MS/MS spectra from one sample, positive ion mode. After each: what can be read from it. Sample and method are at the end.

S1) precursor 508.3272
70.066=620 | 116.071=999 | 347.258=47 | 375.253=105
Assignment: No annotation. Energy setting: 27.5.

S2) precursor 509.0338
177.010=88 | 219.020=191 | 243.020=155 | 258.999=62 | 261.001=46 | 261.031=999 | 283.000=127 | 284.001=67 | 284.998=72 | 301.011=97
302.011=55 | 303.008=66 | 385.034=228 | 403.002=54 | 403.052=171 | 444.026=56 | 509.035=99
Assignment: No annotation. Energy setting: 27.5.

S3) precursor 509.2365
67.055=38 = C5H7+ | 69.071=36 = C5H9+ | 81.071=50 = C6H9+ | 91.055=37 = C7H7+ | 95.086=41 = C7H11+ | 243.048=75 = C8H12NaO7+ | 245.064=76 = C8H14NaO7+ | 261.182=74 | 271.043=30 = C9H12NaO8+ | 287.038=636 = C9H12NaO9+
289.053=725 = C9H14NaO9+ | 447.236=36 = C23H36NaO7+ loss of CH2O3 | 465.247=213 = C23H38NaO8+ loss of CO2 | 491.225=356 = C24H36NaO9+ loss of H2O | 509.236=999 = precursor
Assignment: C24H38NaO10+; most likely C24H38O10 as [M+Na]+. No structure assigned. Energy setting: 27.5.

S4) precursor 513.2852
67.055=231 = C5H7+ | 69.034=224 = C4H5O+ | 69.071=126 = C5H9+ | 79.055=102 = C6H7+ | 81.071=160 = C6H9+ | 91.055=142 = C7H7+ | 93.070=108 = C7H9+ | 95.086=115 = C7H11+ | 105.070=135 = C8H9+ | 107.086=109 = C8H11+
109.102=320 = C8H13+ | 119.086=100 = C9H11+ | 121.065=175 = C8H9O+ | 123.081=131 = C8H11O+ | 131.086=97 = C10H11+ | 135.081=130 = C9H11O+ | 137.060=252 = C8H9O2+ | 147.080=91 = C10H11O+ | 149.096=100 = C10H13O+ | 151.076=549 = C9H11O2+
159.081=135 = C11H11O+ | 161.060=174 = C10H9O2+ | 161.096=151 = C11H13O+ | 163.076=252 = C10H11O2+ | 175.076=999 = C11H11O2+ | 177.091=376 = C11H13O2+ | 189.091=357 = C12H13O2+ | 203.107=103 = C13H15O2+ | 205.086=157 = C12H13O3+ | 227.107=158 = C15H15O2+
231.138=152 = C15H19O2+ | 245.117=266 = C15H17O3+ | 263.128=321 = C15H19O4+ | 477.266=107 = C30H37O5+ loss of 2 H2O | 495.276=102 = C30H39O6+ loss of H2O | 513.285=115 = precursor
Assignment: Ion formula probably C30H41O7+. Energy setting: 27.5.

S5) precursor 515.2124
57.034=89 = C3H5O+ | 61.029=111 = C2H5O2+ | 67.055=82 = C5H7+ | 69.034=444 = C4H5O+ | 71.050=87 = C4H7O+ | 81.034=259 = C5H5O+ | 85.029=999 = C4H5O2+ | 87.008=683 = C3H3O3+ | 91.055=99 = C7H7+ | 93.070=94 = C7H9+
95.086=141 = C7H11+ | 97.029=298 = C5H5O2+ | 99.045=142 = C5H7O2+ | 105.019=942 = C3H5O4+ | 105.071=193 = C8H9+ | 107.086=101 = C8H11+ | 109.029=254 = C6H5O2+ | 119.086=129 = C9H11+ | 127.039=617 = C6H7O3+ | 131.086=86 = C10H11+
133.101=130 = C10H13+ | 135.081=65 = C9H11O+ | 143.085=69 = C11H11+ | 145.050=226 = C6H9O4+ | 145.101=114 = C11H13+ | 157.101=179 = C12H13+ | 161.096=65 = C11H13O+ | 164.107=70 | 175.111=124 = C12H15O+ | 185.133=85 = C14H17+
203.144=70 = C14H19O+ | 231.050=201 = C9H11O7+ | 249.148=70 | 267.120=199 | 323.126=62 | 324.127=73
Assignment: C24H35O12+; most likely C24H34O12 as [M+H]+. No structure assigned. Energy setting: 27.5.

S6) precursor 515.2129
69.034=100 = C4H5O+ | 79.055=43 = C6H7+ | 81.035=58 = C5H5O+ | 85.029=173 = C4H5O2+ | 87.008=92 = C3H3O3+ | 95.086=52 = C7H11+ | 97.029=75 = C5H5O2+ | 105.019=57 = C3H5O4+ | 109.029=59 = C6H5O2+ | 121.065=93 = C8H9O+
125.096=44 = C8H13O+ | 127.039=131 = C6H7O3+ | 137.060=127 = C8H9O2+ | 145.101=41 = C11H13+ | 149.060=49 = C9H9O2+ | 151.076=290 = C9H11O2+ | 161.060=47 = C10H9O2+ | 163.076=74 = C10H11O2+ | 163.112=71 = C11H15O+ | 175.076=181 = C11H11O2+
176.083=43 | 177.091=84 = C11H13O2+ | 189.091=85 = C12H13O2+ | 191.107=999 = C12H15O2+ | 215.107=63 = C14H15O2+ | 229.123=50 = C15H17O2+ | 231.138=262 = C15H19O2+ | 249.149=196 = C15H21O3+
Assignment: Composition C24H35O12+; not identified further. Energy setting: 27.5.

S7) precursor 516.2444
55.055=147 = C4H7+ | 69.034=348 = C4H5O+ | 69.933=202 | 72.045=144 | 81.034=256 = C5H5O+ | 81.071=121 = C6H9+ | 83.050=142 = C5H7O+ | 85.029=736 = C4H5O2+ | 87.008=230 = C3H3O3+ | 97.029=286 = C5H5O2+
105.019=170 = C3H5O4+ | 105.070=118 = C8H9+ | 107.050=145 = C7H7O+ | 109.029=197 = C6H5O2+ | 118.051=191 | 121.065=303 = C8H9O+ | 127.039=391 = C6H7O3+ | 137.060=490 = C8H9O2+ | 145.050=166 = C6H9O4+ | 149.096=198 = C10H13O+
151.076=815 = C9H11O2+ | 159.029=162 = C6H7O5+ | 163.075=117 = C10H11O2+ | 173.096=178 = C12H13O+ | 175.076=140 = C11H11O2+ | 177.091=999 = C11H13O2+ | 191.107=567 = C12H15O2+ | 201.091=132 = C13H13O2+ | 229.123=139 = C15H17O2+ | 233.154=948 = C15H21O2+
257.155=344 = C17H21O2+ | 299.164=110 | 323.164=176 = C21H23O3+ loss of C3H15NO8 | 341.175=135 = C21H25O4+ loss of C3H13NO7 | 466.207=126 | 498.236=112 = C24H36NO10+ loss of H2O
Assignment: Composition C24H38NO11+; not identified further. Energy setting: 27.5.

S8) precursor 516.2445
69.034=73 = C4H5O+ | 71.050=242 = C4H7O+ | 81.034=80 = C5H5O+ | 85.029=207 = C4H5O2+ | 87.008=98 = C3H3O3+ | 97.029=92 = C5H5O2+ | 105.019=70 = C3H5O4+ | 109.029=74 = C6H5O2+ | 127.039=127 = C6H7O3+ | 127.112=999 = C8H15O+
137.060=43 = C8H9O2+ | 145.049=55 = C6H9O4+ | 159.117=52 = C12H15+ | 177.091=84 = C11H13O2+ | 233.154=139 = C15H21O2+ | 250.254=45 = C17H32N+ | 251.164=496 = C15H23O3+
Assignment: C24H38NO11+; most likely C24H34O11 as [M+NH4]+. No structure assigned. Energy setting: 27.5.

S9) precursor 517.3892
55.055=148 = C4H7+ | 57.034=47 = C3H5O+ | 67.055=344 = C5H7+ | 69.071=140 = C5H9+ | 79.055=241 = C6H7+ | 81.071=363 = C6H9+ | 83.086=88 = C6H11+ | 91.055=196 = C7H7+ | 93.070=321 = C7H9+ | 95.086=302 = C7H11+
105.070=266 = C8H9+ | 107.086=205 = C8H11+ | 109.102=150 = C8H13+ | 117.070=90 = C9H9+ | 119.086=234 = C9H11+ | 121.101=166 = C9H13+ | 131.086=175 = C10H11+ | 133.101=168 = C10H13+ | 135.117=84 = C10H15+ | 143.085=66 = C11H11+
145.101=162 = C11H13+ | 147.117=134 = C11H15+ | 149.133=59 = C11H17+ | 157.101=57 = C12H13+ | 159.117=122 = C12H15+ | 161.133=80 = C12H17+ | 171.117=61 = C13H15+ | 173.133=92 = C13H17+ | 175.148=56 = C13H19+ | 185.133=62 = C14H17+
187.148=47 = C14H19+ | 407.330=56 | 425.341=153 = C29H45O2+ loss of C3H8O3 | 443.354=76 = C29H47O3+ loss of C3H6O2 | 499.379=195 = C32H51O4+ loss of H2O | 517.389=999 = precursor
Assignment: Composition C32H53O5+; not identified further. Energy setting: 27.5.

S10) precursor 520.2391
55.019=40 = C3H3O+ | 57.034=45 = C3H5O+ | 67.055=50 = C5H7+ | 79.055=112 = C6H7+ | 81.071=166 = C6H9+ | 85.029=55 = C4H5O2+ | 91.055=127 = C7H7+ | 93.070=554 = C7H9+ | 95.050=45 = C6H7O+ | 97.065=130 = C6H9O+
99.045=131 = C5H7O2+ | 105.070=215 = C8H9+ | 107.086=72 = C8H11+ | 109.065=124 = C7H9O+ | 119.086=164 = C9H11+ | 121.065=266 = C8H9O+ | 133.101=92 = C10H13+ | 139.075=226 = C8H11O2+ | 141.018=41 = C6H5O4+ | 143.086=77 = C11H11+
145.101=50 = C11H13+ | 147.117=230 = C11H15+ | 157.102=115 = C12H13+ | 161.133=90 = C12H17+ | 171.117=147 = C13H15+ | 175.112=152 = C12H15O+ | 189.127=302 = C13H17O+ | 195.101=55 = C11H15O3+ | 199.112=100 = C14H15O+ | 207.138=99 = C13H19O2+
217.123=350 = C14H17O2+ | 235.133=153 = C14H19O3+ | 253.143=63 | 291.158=88 | 309.170=999 = C17H25O5+ | 485.201=88
Assignment: C23H38NO12+; most likely C23H34O12 as [M+NH4]+. No structure assigned. Energy setting: 27.5.

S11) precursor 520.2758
55.055=233 = C4H7+ | 67.055=121 = C5H7+ | 69.034=92 = C4H5O+ | 69.071=94 = C5H9+ | 71.050=402 = C4H7O+ | 79.055=92 = C6H7+ | 81.071=260 = C6H9+ | 85.029=120 = C4H5O2+ | 85.065=104 = C5H9O+ | 89.006=102
91.055=143 = C7H7+ | 93.071=269 = C7H9+ | 95.086=349 = C7H11+ | 105.070=438 = C8H9+ | 107.086=445 = C8H11+ | 109.102=267 = C8H13+ | 119.086=319 = C9H11+ | 121.101=222 = C9H13+ | 123.117=102 = C9H15+ | 125.096=341 = C8H13O+
127.039=86 = C6H7O3+ | 127.112=89 = C8H15O+ | 131.086=168 = C10H11+ | 133.101=651 = C10H13+ | 143.086=108 = C11H11+ | 143.107=999 = C8H15O2+ | 145.101=333 = C11H13+ | 147.117=395 = C11H15+ | 149.133=241 = C11H17+ | 159.117=276 = C12H15+
161.133=290 = C12H17+ | 167.143=636 = C11H19O+ | 201.164=328 = C15H21+ | 219.175=534 = C15H23O+ | 237.185=113 = C15H25O2+ | 385.132=490
Assignment: C24H42NO11+; most likely C24H38O11 as [M+NH4]+. No structure assigned. Energy setting: 27.5.

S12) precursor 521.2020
103.055=493 = C8H7+ | 119.050=42 = C8H7O+ | 131.049=999 = C9H7O+ | 137.060=58 = C8H9O2+ | 147.044=60 = C9H7O2+ | 163.075=347 = C10H11O2+
Assignment: Composition C26H33O11+; not identified further. Energy setting: 27.5.

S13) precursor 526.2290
55.055=705 = C4H7+ | 69.034=134 = C4H5O+ | 82.066=67 = C5H8N+ | 83.050=999 = C5H7O+ | 84.045=440 = C4H6NO+ | 85.029=120 = C4H5O2+ | 91.055=102 = C7H7+ | 94.066=58 = C6H8N+ | 95.049=65 = C6H7O+ | 102.055=139 = C4H8NO2+
105.070=108 = C8H9+ | 121.065=53 = C8H9O+ | 129.070=50 = C10H9+ | 130.050=158 = C5H8NO3+ | 131.086=53 = C10H11+ | 133.065=68 = C9H9O+ | 138.055=71 = C7H8NO2+ | 145.065=57 = C10H9O+ | 148.061=293 = C5H10NO4+ | 156.066=88 = C7H10NO3+
159.081=66 = C11H11O+ | 169.101=61 = C13H13+ | 173.096=70 = C12H13O+ | 197.097=58 = C14H13O+ | 201.091=95 = C13H13O2+ | 215.108=93 = C14H15O2+ | 243.102=180 = C15H15O3+ | 261.112=246 = C15H17O4+ | 361.166=92 = C20H25O6+ loss of C5H11NO5 | 362.160=75 = C19H24NO6+ loss of C6H12O5
380.171=83 = C19H26NO7+ loss of C6H10O4 | 390.154=90 | 408.165=588 = C20H26NO8+ loss of C5H10O3 | 426.176=198 = C20H28NO9+ loss of C5H8O2 | 508.218=113 = C25H34NO10+ loss of H2O | 526.228=311 = precursor
Assignment: Composition C25H36NO11+; not identified further. Energy setting: 27.5.

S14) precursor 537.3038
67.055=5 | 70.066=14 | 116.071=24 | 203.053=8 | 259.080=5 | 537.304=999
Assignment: No annotation. Energy setting: 27.5.

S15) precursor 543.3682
53.039=50 = C4H5+ | 55.055=181 = C4H7+ | 67.055=412 = C5H7+ | 69.071=105 = C5H9+ | 69.885=42 | 79.055=554 = C6H7+ | 81.071=405 = C6H9+ | 83.086=107 = C6H11+ | 91.055=311 = C7H7+ | 93.070=684 = C7H9+
95.050=84 = C6H7O+ | 95.086=469 = C7H11+ | 97.065=66 = C6H9O+ | 105.070=193 = C8H9+ | 107.050=77 = C7H7O+ | 107.086=377 = C8H11+ | 109.101=97 = C8H13+ | 117.070=172 = C9H9+ | 119.086=184 = C9H11+ | 121.065=49 = C8H9O+
121.102=249 = C9H13+ | 131.086=126 = C10H11+ | 133.101=107 = C10H13+ | 135.117=509 = C10H15+ | 145.101=334 = C11H13+ | 159.117=46 = C12H15+ | 163.112=553 = C11H15O+ | 173.133=41 = C13H17+ | 181.122=116 = C11H17O2+ | 209.117=40 = C12H17O3+
227.128=999 = C12H19O4+ | 261.221=69 = C18H29O+ | 543.368=723 = precursor
Assignment: Composition C33H51O6+; not identified further. Energy setting: 27.5.

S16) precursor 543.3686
53.039=53 = C4H5+ | 55.055=164 = C4H7+ | 67.055=409 = C5H7+ | 69.071=114 = C5H9+ | 79.055=509 = C6H7+ | 81.071=377 = C6H9+ | 83.050=47 = C5H7O+ | 83.086=104 = C6H11+ | 91.055=274 = C7H7+ | 93.070=587 = C7H9+
95.050=92 = C6H7O+ | 95.086=461 = C7H11+ | 105.070=188 = C8H9+ | 107.050=98 = C7H7O+ | 107.086=403 = C8H11+ | 109.102=87 = C8H13+ | 117.070=128 = C9H9+ | 119.086=178 = C9H11+ | 121.065=54 = C8H9O+ | 121.102=236 = C9H13+
131.086=91 = C10H11+ | 133.101=72 = C10H13+ | 135.117=436 = C10H15+ | 145.101=284 = C11H13+ | 163.112=550 = C11H15O+ | 181.122=133 = C11H17O2+ | 227.128=999 = C12H19O4+ | 261.222=67 = C18H29O+ | 543.369=569 = precursor
Assignment: Composition C33H51O6+; not identified further. Energy setting: 27.5.

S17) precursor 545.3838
55.055=367 = C4H7+ | 57.035=105 = C3H5O+ | 67.055=758 = C5H7+ | 69.071=196 = C5H9+ | 79.055=474 = C6H7+ | 81.034=213 = C5H5O+ | 81.071=719 = C6H9+ | 83.086=243 = C6H11+ | 91.055=410 = C7H7+ | 93.070=466 = C7H9+
95.050=188 = C6H7O+ | 95.086=474 = C7H11+ | 97.102=234 = C7H13+ | 105.070=316 = C8H9+ | 107.086=277 = C8H11+ | 109.102=226 = C8H13+ | 117.070=178 = C9H9+ | 119.086=298 = C9H11+ | 121.102=184 = C9H13+ | 125.096=196 = C8H13O+
131.086=245 = C10H11+ | 133.102=216 = C10H13+ | 135.117=145 = C10H15+ | 145.101=205 = C11H13+ | 147.117=167 = C11H15+ | 157.101=117 = C12H13+ | 159.117=165 = C12H15+ | 227.128=207 = C12H19O4+ | 261.221=124 | 267.159=244 = C15H23O4+
301.252=210 | 335.258=131 = C21H35O3+ | 453.336=161 | 471.345=137 | 527.374=631 = C33H51O5+ loss of H2O | 545.384=999 = precursor
Assignment: Composition C33H53O6+; not identified further. Energy setting: 27.5.

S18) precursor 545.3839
55.055=336 = C4H7+ | 57.034=105 = C3H5O+ | 67.055=694 = C5H7+ | 69.071=209 = C5H9+ | 79.055=493 = C6H7+ | 81.034=310 = C5H5O+ | 81.071=644 = C6H9+ | 83.086=267 = C6H11+ | 91.055=380 = C7H7+ | 93.070=528 = C7H9+
95.050=215 = C6H7O+ | 95.086=460 = C7H11+ | 97.102=199 = C7H13+ | 105.070=344 = C8H9+ | 107.086=310 = C8H11+ | 109.102=218 = C8H13+ | 117.070=127 = C9H9+ | 119.086=268 = C9H11+ | 121.102=243 = C9H13+ | 125.096=144 = C8H13O+
131.086=257 = C10H11+ | 133.101=198 = C10H13+ | 135.117=134 = C10H15+ | 145.101=174 = C11H13+ | 147.117=173 = C11H15+ | 157.102=95 = C12H13+ | 193.122=197 = C12H17O2+ | 211.133=102 = C12H19O3+ | 227.128=145 = C12H19O4+ | 261.222=156 = C18H29O+
267.160=197 = C15H23O4+ | 301.253=164 = C21H33O+ | 335.258=145 = C21H35O3+ | 453.336=122 | 527.373=456 | 545.384=999 = precursor
Assignment: Composition C33H53O6+; not identified further. Energy setting: 27.5.

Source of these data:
Species named by the depositors: Helianthus annuus
Acquired on: Q Exactive
Dataset: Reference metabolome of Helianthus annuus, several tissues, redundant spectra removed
